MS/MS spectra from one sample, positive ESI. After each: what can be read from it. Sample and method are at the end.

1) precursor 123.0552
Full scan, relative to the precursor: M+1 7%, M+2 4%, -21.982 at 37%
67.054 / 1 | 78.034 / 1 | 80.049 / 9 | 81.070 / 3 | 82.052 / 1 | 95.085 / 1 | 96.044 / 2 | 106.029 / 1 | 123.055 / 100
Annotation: Nicotinamide, NC(=O)c1cccnc1; C6H6N2O, [M+H]+. No standard was run. Class: Pyridines and derivatives. Confidence 0.91. RT 521 s.
Fragment ions: 123.055 C6H7N2O+ precursor | 106.029 C6H4NO+ (loss of NH3) | 96.044 C5H6NO+ (loss of HCN) | 80.049 C5H6N+ (loss of HNCO) | 78.034 C5H4N+ (loss of CH3NO) | 67.054 C5H7+ (loss of CN2O)
Ranked candidates for C6H6N2O [M+H]+: Nicotinamide, NC(=O)c1cccnc1: 91% | none of these: 9%

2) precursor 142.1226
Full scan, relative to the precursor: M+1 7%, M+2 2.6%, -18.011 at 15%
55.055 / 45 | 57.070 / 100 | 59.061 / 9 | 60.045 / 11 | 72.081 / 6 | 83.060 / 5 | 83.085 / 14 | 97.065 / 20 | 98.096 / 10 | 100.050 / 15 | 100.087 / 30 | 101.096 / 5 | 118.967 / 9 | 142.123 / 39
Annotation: Composition C8H16NO+; not identified further. Confidence 0.96. RT 521 s.
Fragment ions: 142.123 C8H16NO+ precursor | 101.096 C6H13O+ (loss of C2H3N) | 98.096 C6H12N+ (loss of C2H4O) | 97.065 C6H9O+ (loss of C2H7N) | 83.085 C6H11+ (loss of C2H5NO) | 72.081 C4H10N+ (loss of C4H6O) | 60.045 C2H6NO+ (loss of C6H10) | 57.070 C4H9+ (loss of C4H7NO) | 55.055 C4H7+ (loss of C4H9NO)

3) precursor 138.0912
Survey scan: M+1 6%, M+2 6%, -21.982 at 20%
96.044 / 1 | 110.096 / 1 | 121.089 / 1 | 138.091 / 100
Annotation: Composition C8H12NO+; not identified further. Confidence 0.96. RT 521 s.
Fragment ions: 138.091 C8H12NO+ precursor | 121.089 C8H11N+• | 110.096 C7H12N+ (loss of CO) | 96.044 C5H6NO+ (loss of C3H6)

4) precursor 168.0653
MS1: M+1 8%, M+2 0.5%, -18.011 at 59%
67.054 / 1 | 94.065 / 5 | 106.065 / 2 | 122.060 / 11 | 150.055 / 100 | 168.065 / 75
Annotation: C8H10NO3+; most likely C8H9NO3 as [M+H]+. No structure assigned. Class: Pyridines and derivatives. Confidence 1.00. RT 522 s.
Fragment ions: 168.065 C8H10NO3+ precursor | 150.055 C8H8NO2+ (loss of H2O) | 122.060 C7H8NO+ (loss of CH2O2) | 94.065 C6H8N+ (loss of C2H2O3)
Ranked candidates for C8H9NO3 [M+H]+: Pyridoxal, Cc1ncc(CO)c(C=O)c1O: 15% | none of these: 85%

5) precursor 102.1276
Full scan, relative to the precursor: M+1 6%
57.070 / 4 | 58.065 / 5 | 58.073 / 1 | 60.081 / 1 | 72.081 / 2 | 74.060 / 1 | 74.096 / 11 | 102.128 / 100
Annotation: Composition C6H16N+; not identified further. Class: Organonitrogen compounds. Confidence 1.00. RT 523 s.
Fragment ions: 102.128 C6H16N+ precursor | 74.096 C4H12N+ (loss of C2H4) | 72.081 C4H10N+ (loss of C2H6) | 60.081 C3H10N+ (loss of C3H6) | 58.065 C3H8N+ (loss of C3H8) | 57.070 C4H9+ (loss of C2H7N)

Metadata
Source: Mus musculus
Mass spectrometer: Thermo Exactive Plus Orbitrap
Method: HILIC, positive mode
Genotype: wild type
Time: 9 h
Material: bone marrow-derived macrophages
Treatment: cystine starvation plus LPS
This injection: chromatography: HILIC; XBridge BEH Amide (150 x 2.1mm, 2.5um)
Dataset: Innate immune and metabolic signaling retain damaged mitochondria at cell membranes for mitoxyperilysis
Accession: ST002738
